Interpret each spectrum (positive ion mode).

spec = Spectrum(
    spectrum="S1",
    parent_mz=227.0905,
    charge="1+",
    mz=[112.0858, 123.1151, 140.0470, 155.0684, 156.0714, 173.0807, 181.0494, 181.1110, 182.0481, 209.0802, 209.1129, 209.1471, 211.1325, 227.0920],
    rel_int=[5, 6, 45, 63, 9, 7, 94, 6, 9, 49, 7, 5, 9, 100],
    ion=["", "", "C7H8O3+•", "", "", "C8H13O4+ loss of C3H2O", "C9H9O4+ loss of C2H6O", "", "", "C11H13O4+ loss of H2O", "", "", "", "precursor"]
)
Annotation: C11H15O5+; most likely C11H14O5 as [M+H]+. No structure assigned. Confidence 0.95. Retention time: 2.1 min.
Candidates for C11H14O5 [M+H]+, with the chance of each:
COc1cc(C(=O)CCO)cc(OC)c1O, p=33%
3-hydroxy-1-(2-hydroxy-4,5-dimethoxyphenyl)propan-1-one, COc1cc(O)c(C(=O)CCO)cc1OC, p=15%
3-hydroxy-1-(3-hydroxy-4,5-dimethoxyphenyl)propan-1-one, COc1cc(C(=O)CCO)cc(O)c1OC, p=6%
3-hydroxy-1-(2-hydroxy-4,6-dimethoxyphenyl)propan-1-one, COc1cc(O)c(C(=O)CCO)c(OC)c1, p=3%
something else, p=43%

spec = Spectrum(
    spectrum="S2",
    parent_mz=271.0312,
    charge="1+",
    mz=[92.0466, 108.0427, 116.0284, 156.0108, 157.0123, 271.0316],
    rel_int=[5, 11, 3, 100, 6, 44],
    ion=["", "C4H4N4+•", "", "C6H6NO2S+ (*S(=O)(=O)c1ccc(N)cc1)", "", "precursor"]
)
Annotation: Putatively sulfamethizole (C9H10N4O2S2, [M+H]+): Cc1nnc(NS(=O)(=O)c2ccc(N)cc2)s1. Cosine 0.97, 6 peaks. Retention time: 2.1 min.

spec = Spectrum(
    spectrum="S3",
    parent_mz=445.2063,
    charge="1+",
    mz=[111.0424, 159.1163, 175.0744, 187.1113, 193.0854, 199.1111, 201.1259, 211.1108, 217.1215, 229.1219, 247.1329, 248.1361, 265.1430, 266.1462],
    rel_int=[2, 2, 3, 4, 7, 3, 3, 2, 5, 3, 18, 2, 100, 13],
    ion=["", "", "", "C13H15O+", "C11H13O3+", "C14H15O+", "", "C15H15O+", "C14H17O2+", "C15H17O2+", "C15H19O3+", "", "C15H21O4+", ""]
)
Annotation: C21H32O10, [M+H]+, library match (level 2). SMILES CC(C=CC1(O)C2(C)COC1(C)CC(OC1OC(CO)C(O)C(O)C1O)C2)=CC(=O)O Regioisomers cannot be ruled out by MS2. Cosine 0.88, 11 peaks. Retention time: 2.3 min.

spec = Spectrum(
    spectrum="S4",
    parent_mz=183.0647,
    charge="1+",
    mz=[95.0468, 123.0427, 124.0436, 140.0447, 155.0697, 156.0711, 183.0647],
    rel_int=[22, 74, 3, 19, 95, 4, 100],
    ion=["", "", "", "", "C8H11O3+ loss of CO", "", "precursor"]
)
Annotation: Syringaldehyde, C9H10O4, [M+H]+, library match (level 2). SMILES c1(O)c(OC)cc(C=O)cc1OC. Compound class: Phenols. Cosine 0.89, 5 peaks. Retention time: 2.4 min.

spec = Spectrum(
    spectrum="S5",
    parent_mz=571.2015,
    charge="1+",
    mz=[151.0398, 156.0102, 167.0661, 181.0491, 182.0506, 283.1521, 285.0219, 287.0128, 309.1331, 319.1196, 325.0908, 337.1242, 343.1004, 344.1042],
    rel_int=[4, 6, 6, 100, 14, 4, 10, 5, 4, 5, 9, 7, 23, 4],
    ion=["", "", "", "C9H9O4+", "", "", "", "", "C16H21O6+", "", "C15H17O8+", "", "C15H19O9+", ""]
)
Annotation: C26H35O14+; most likely C26H34O14 as [M+H]+. No structure assigned. Confidence 0.95. Retention time: 2.5 min.

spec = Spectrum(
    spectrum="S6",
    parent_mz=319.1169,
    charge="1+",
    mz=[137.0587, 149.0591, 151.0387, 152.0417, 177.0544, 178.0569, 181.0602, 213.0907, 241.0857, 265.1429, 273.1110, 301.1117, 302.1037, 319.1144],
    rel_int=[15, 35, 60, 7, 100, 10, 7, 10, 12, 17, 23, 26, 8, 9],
    ion=["C8H9O2+", "C9H9O2+", "C8H7O3+", "", "C10H9O3+", "", "", "C14H13O2+", "C15H13O3+ loss of C2H6O3", "", "C16H17O4+ loss of CH2O2", "", "", "precursor"]
)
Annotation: C17H19O6+; most likely C17H18O6 as [M+H]+. No structure assigned. Confidence 0.94. Retention time: 2.7 min.
Candidates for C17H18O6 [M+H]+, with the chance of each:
COc1cc(C(=O)C(CO)c2ccc(O)c(OC)c2)ccc1O, p=41%
Erone, COc1cc(C(=O)C(CO)Oc2ccccc2OC)ccc1O, p=18%
COc1ccc(C(=O)C(O)Cc2ccc(O)c(OC)c2)c(O)c1, p=7%
COc1ccc(O)c(C(=O)C(CO)c2ccc(OC)c(O)c2)c1, p=4%
something else, p=30%

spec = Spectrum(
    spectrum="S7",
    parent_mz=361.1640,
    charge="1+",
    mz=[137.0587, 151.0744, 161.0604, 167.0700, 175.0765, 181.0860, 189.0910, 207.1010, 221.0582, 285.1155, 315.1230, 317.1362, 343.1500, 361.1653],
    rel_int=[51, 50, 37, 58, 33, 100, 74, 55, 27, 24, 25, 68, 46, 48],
    ion=["C8H9O2+", "C9H11O2+", "", "C9H11O3+", "", "C10H13O3+", "C12H13O2+", "C12H15O3+", "", "", "C18H19O5+ loss of C2H6O", "C18H21O5+ loss of C2H4O", "", ""]
)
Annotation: Ion formula C20H25O6+; adduct and structure open. Confidence 1.00. Retention time: 2.7 min.

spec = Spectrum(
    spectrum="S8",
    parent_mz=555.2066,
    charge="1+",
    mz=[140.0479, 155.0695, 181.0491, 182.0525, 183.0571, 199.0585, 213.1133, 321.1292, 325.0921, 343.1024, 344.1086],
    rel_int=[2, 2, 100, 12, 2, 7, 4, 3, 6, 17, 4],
    ion=["", "", "C9H9O4+", "", "", "", "", "", "C15H17O8+", "C15H19O9+", ""]
)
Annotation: C26H35O13+; most likely C26H34O13 as [M+H]+. No structure assigned. Class: Tannins. Confidence 0.94. Retention time: 2.8 min.
Candidates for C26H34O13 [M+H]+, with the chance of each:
COc1cc(C(=O)OCC2OC(Oc3c(OC)cc(CCCO)cc3OC)C(O)C(O)C2O)cc(OC)c1O (in silico), p=12%
something else, p=88%

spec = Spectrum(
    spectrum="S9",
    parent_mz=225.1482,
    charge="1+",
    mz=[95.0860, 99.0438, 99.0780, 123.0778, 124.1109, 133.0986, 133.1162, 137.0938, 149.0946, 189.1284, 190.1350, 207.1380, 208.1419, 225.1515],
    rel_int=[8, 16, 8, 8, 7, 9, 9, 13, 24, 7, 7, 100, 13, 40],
    ion=["C7H11+", "C5H7O2+", "", "", "", "", "", "", "", "", "", "C13H19O2+ loss of H2O", "", ""]
)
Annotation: Ion formula C13H21O3+; adduct and structure open. Confidence 0.99. Retention time: 2.9 min.

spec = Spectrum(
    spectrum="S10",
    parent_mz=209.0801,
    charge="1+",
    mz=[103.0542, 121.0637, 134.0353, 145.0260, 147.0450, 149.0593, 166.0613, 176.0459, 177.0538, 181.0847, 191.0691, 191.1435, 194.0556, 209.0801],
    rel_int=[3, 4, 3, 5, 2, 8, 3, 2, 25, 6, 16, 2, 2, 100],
    ion=["C8H7+", "C8H9O+ loss of C3H4O3", "C8H6O2+•", "", "", "C9H9O2+ loss of C2H4O2", "C9H10O3+•", "", "C10H9O3+ loss of CH4O", "C10H13O3+ loss of CO", "C11H11O3+ loss of H2O", "", "", "precursor"]
)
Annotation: C11H13O4+; most likely C11H12O4 as [M+H]+. No structure assigned. Confidence 0.92. Retention time: 2.9 min.
Candidates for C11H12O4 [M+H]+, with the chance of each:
Sinapaldehyde, COc1cc(C=CC=O)cc(OC)c1O, p=33%
Methyl ferulate, COC(=O)C=Cc1ccc(O)c(OC)c1, p=4%
something else, p=63%

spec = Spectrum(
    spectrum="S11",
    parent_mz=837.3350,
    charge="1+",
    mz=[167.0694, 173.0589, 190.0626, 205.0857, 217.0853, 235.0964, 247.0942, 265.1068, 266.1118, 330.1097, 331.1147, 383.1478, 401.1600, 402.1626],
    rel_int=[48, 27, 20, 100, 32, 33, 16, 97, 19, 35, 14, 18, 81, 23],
    ion=["C9H11O3+", "C11H9O2+", "C11H10O3+•", "C12H13O3+", "C13H13O3+", "C13H15O4+", "", "C14H17O5+", "", "C18H18O6+•", "", "C22H23O6+", "C22H25O7+", ""]
)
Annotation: Ion formula C44H53O16+; adduct and structure open. Confidence 1.00. Retention time: 2.9 min.

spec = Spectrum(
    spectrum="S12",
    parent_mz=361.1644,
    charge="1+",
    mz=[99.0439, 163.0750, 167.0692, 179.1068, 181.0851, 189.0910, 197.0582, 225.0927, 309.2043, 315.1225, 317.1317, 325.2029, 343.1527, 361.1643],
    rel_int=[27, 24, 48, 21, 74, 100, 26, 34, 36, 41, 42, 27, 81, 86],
    ion=["C5H7O2+", "C10H11O2+", "C9H11O3+", "C11H15O2+", "C10H13O3+", "C12H13O2+", "", "", "", "C18H19O5+ loss of C2H6O", "", "", "C20H23O5+ loss of H2O", "precursor"]
)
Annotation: Ion formula C20H25O6+; adduct and structure open. Confidence 1.00. Retention time: 3.2 min.

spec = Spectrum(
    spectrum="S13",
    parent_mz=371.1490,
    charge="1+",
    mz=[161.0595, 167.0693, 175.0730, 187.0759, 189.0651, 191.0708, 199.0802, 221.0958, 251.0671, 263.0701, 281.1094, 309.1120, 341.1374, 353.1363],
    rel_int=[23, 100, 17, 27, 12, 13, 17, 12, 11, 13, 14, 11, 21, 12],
    ion=["C10H9O2+", "C9H11O3+", "", "C12H11O2+", "", "C11H11O3+", "", "C16H13O+", "", "", "", "C19H17O4+ loss of C2H6O2", "C20H21O5+ loss of CH2O", "C21H21O5+ loss of H2O"]
)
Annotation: Ion formula C21H23O6+; adduct and structure open. Confidence 0.95. Retention time: 3.2 min.

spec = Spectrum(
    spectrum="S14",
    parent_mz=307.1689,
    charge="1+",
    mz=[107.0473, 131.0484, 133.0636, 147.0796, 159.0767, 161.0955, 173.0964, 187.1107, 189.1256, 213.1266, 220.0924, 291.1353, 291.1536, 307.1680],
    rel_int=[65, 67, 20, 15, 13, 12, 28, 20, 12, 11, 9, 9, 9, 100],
    ion=["", "C9H7O+", "C9H9O+", "C10H11O+", "", "C11H13O+", "C12H13O+", "C13H15O+", "", "C15H17O+ loss of C6H6O", "", "", "", "precursor"]
)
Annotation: Ion formula C21H23O2+; adduct and structure open. May be an in-source fragment. Confidence 0.91. Retention time: 3.4 min.

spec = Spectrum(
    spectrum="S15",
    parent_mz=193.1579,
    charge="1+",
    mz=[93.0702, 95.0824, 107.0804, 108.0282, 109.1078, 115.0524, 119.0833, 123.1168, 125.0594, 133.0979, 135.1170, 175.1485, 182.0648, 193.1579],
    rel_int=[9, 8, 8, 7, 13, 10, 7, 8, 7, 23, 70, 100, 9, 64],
    ion=["C7H9+", "", "", "", "", "", "", "C9H15+ loss of C4H6O", "", "", "C10H15+ loss of C3H6O", "C13H19+ loss of H2O", "", "precursor"]
)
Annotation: Ion formula C13H21O+; adduct and structure open. Confidence 0.98. Retention time: 3.7 min.
Candidates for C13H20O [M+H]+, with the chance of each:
Ionone, CC(=O)C=CC1C(C)=CCCC1(C)C, p=44%
1-(3-methyl-6-prop-1-en-2-ylcyclohex-2-en-1-yl)propan-2-one, C=C(C)C1CCC(C)=CC1CC(C)=O, p=5%
something else, p=51%

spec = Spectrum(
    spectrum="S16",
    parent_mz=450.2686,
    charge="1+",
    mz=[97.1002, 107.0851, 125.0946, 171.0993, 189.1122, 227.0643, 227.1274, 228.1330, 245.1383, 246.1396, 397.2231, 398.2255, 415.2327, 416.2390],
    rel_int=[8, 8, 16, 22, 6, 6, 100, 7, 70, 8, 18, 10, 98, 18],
    ion=["C7H13+", "C8H11+", "", "", "C9H17O4+", "", "C12H19O4+", "", "C12H21O5+", "", "C21H33O7+ loss of 2 H2O + NH3", "", "C21H35O8+ loss of H2O + NH3", ""]
)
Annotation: Best ion formula, uncertain: C21H40NO9+. Retention time: 4.2 min.

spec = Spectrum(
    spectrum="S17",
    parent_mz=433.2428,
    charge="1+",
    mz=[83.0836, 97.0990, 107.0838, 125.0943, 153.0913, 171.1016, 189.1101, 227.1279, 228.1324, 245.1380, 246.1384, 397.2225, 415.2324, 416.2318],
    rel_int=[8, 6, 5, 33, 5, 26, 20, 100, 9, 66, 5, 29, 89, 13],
    ion=["", "", "", "", "C9H13O2+", "C9H15O3+", "", "C12H19O4+", "", "C12H21O5+", "", "C21H33O7+ loss of 2 H2O", "C21H35O8+ loss of H2O", ""]
)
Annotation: Best ion formula, uncertain: C21H37O9+. Retention time: 4.2 min.

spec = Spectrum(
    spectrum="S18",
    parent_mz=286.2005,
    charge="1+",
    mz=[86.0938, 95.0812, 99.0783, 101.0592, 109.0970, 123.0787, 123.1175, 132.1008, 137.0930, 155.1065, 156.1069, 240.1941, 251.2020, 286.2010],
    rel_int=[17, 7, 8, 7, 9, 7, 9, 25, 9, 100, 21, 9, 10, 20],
    ion=["", "", "", "C5H9O2+", "", "", "C9H15+", "C6H14NO2+", "", "C9H15O2+", "", "", "", "precursor"]
)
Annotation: Ion formula C15H28NO4+; adduct and structure open. Confidence 0.96. Retention time: 4.3 min.

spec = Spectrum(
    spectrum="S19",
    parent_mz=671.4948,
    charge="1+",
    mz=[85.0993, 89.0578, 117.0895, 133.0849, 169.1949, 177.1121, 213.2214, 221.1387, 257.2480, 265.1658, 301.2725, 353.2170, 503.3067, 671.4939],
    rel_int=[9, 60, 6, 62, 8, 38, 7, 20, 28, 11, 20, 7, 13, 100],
    ion=["", "", "", "C6H13O3+", "C12H25+", "C8H17O4+", "C14H29O+", "C10H21O5+", "C16H33O2+", "", "C18H37O3+", "C16H33O8+", "C22H47O12+", "precursor"]
)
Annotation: C34H71O12+; most likely C34H70O12 as [M+H]+. No structure assigned. Class: Organooxygen compounds. Confidence 0.96. Retention time: 6.4 min.
Candidates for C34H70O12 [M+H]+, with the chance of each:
CCCCCCCCCCCCOCCOCCOCCOCCOCCOCCOCCOCCOCCOCCOCCO, p=45%
something else, p=55%

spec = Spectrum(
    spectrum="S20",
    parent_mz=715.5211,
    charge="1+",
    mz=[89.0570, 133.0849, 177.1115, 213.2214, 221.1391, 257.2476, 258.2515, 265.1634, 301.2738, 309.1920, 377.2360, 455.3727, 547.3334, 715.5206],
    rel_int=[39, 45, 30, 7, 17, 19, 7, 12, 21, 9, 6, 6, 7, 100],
    ion=["", "C6H13O3+", "C8H17O4+", "C14H29O+", "", "C16H33O2+", "", "C12H25O6+", "C18H37O3+", "", "", "", "C24H51O13+", "precursor"]
)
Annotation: C36H75O13+; most likely C36H74O13 as [M+H]+. No structure assigned. Class: Organooxygen compounds. Confidence 0.96. Retention time: 6.4 min.
Candidates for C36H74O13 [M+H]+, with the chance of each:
CCCCCCCCCCCCOCCOCCOCCOCCOCCOCCOCCOCCOCCOCCOCCOCCO, p=30%
something else, p=70%

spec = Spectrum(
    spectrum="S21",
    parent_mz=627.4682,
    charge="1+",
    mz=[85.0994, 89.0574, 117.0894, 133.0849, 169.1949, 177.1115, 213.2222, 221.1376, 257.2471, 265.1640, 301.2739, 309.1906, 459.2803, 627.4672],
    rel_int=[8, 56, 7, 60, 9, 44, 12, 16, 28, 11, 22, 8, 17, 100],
    ion=["", "", "", "C6H13O3+", "C12H25+", "C8H17O4+", "", "C10H21O5+", "C16H33O2+", "C12H25O6+", "C18H37O3+", "C14H29O7+", "C20H43O11+", "precursor"]
)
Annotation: C32H67O11+; most likely C32H66O11 as [M+H]+. No structure assigned. Confidence 0.98. Retention time: 6.4 min.
Candidates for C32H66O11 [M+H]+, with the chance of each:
CCCCCCCCCCCCOCCOCCOCCOCCOCCOCCOCCOCCOCCOCCO, p=46%
something else, p=54%

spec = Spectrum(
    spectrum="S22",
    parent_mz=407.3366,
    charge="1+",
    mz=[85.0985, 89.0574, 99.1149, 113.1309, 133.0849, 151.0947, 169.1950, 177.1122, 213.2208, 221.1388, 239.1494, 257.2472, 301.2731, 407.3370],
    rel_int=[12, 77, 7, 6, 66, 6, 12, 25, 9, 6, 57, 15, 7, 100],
    ion=["", "", "", "", "", "", "C12H25+", "", "", "", "C10H23O6+", "", "", "precursor"]
)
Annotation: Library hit: Laureth-5; C22H46O6; [M+H]+; C(COCCO)OCCOCCOCCOCCCCCCCCCCCC. The spectrum does not place double bonds or branches. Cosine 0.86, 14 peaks. Retention time: 6.5 min.

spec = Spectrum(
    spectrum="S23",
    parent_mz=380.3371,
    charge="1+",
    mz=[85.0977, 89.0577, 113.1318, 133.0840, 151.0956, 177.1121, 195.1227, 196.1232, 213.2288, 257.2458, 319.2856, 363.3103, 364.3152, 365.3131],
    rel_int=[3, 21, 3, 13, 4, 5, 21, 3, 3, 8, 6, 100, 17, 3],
    ion=["", "", "", "", "", "", "C8H19O5+", "", "", "", "", "C20H43O5+ loss of NH3", "", ""]
)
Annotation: Ion formula C20H46NO5+; adduct and structure open. This ion alone may not settle the call. Confidence 0.91. Retention time: 6.5 min.

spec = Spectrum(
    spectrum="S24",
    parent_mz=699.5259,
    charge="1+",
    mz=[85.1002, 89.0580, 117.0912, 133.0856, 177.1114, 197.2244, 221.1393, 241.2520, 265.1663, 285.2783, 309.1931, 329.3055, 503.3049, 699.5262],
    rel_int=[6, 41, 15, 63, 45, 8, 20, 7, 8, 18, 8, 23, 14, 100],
    ion=["C6H13+", "", "C6H13O2+", "C6H13O3+", "C8H17O4+", "", "", "C16H33O+", "", "C18H37O2+", "", "C20H41O3+", "C22H47O12+", "precursor"]
)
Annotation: C36H75O12+; most likely C36H74O12 as [M+H]+. No structure assigned. Class: Organooxygen compounds. Confidence 0.95. Retention time: 7.0 min.
Candidates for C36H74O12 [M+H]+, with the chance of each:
CCCCCCCCCCCCCCOCCOCCOCCOCCOCCOCCOCCOCCOCCOCCOCCO, p=47%
something else, p=53%

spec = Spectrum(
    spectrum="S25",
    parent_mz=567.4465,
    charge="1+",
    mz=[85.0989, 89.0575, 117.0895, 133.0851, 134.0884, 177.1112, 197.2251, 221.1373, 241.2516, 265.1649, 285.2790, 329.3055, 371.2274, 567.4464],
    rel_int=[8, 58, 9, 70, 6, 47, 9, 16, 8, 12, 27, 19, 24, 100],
    ion=["", "", "", "C6H13O3+", "", "C8H17O4+", "C14H29+", "C10H21O5+", "C16H33O+", "C12H25O6+", "C18H37O2+", "C20H41O3+", "C16H35O9+", "precursor"]
)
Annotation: C30H63O9+; most likely C30H62O9 as [M+H]+. No structure assigned. Class: Organooxygen compounds. Confidence 0.96. Retention time: 7.1 min.
Candidates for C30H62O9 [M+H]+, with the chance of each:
CCCCCCCCCCCCCCOCCOCCOCCOCCOCCOCCOCCOCCO, p=49%
something else, p=51%

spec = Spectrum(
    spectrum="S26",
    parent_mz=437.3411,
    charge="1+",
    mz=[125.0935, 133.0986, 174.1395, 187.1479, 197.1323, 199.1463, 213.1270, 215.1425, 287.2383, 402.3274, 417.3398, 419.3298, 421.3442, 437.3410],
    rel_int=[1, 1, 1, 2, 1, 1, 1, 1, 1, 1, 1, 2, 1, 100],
    ion=["", "", "C13H18+•", "C14H19+", "C15H17+", "", "C15H17O+", "C15H19O+", "", "C30H42+•", "", "C30H43O+ loss of H2O", "", "precursor"]
)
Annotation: Ion formula C30H45O2+; adduct and structure open. Confidence 0.97. Retention time: 7.9 min.

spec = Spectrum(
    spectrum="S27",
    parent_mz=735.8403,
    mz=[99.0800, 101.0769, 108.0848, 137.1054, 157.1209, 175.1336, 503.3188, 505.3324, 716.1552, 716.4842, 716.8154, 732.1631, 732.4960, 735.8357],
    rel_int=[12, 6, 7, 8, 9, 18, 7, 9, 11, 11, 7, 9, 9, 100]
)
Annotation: No annotation. Retention time: 9.7 min.

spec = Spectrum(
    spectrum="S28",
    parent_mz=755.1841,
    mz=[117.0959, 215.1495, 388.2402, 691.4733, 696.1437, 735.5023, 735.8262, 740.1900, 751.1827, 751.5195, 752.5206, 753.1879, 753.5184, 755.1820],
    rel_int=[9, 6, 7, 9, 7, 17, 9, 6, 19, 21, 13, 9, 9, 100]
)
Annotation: Unknown. Retention time: 9.9 min.

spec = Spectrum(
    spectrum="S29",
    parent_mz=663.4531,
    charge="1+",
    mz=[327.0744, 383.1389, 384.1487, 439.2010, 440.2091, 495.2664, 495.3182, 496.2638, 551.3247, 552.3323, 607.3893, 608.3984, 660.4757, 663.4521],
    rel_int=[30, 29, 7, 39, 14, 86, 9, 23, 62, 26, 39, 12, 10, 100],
    ion=["", "C22H24O4P+", "", "C26H32O4P+", "C26H33O4P+•", "C30H40O4P+", "", "", "C34H48O4P+", "", "C38H56O4P+ loss of C4H8", "C38H57O4P+•", "", "precursor"]
)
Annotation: Tentative: Tris(2,4-di-tert-butylphenyl)phosphate (C42H63O4P, [M+H]+), CC(C)(C)c1cc(C(C)(C)C)ccc1OP(=O)(Oc1ccc(C(C)(C)C)cc1C(C)(C)C)Oc1ccc(C(C)(C)C)cc1C(C)(C)C, or a close isomer. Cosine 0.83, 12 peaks. Retention time: 10.0 min.
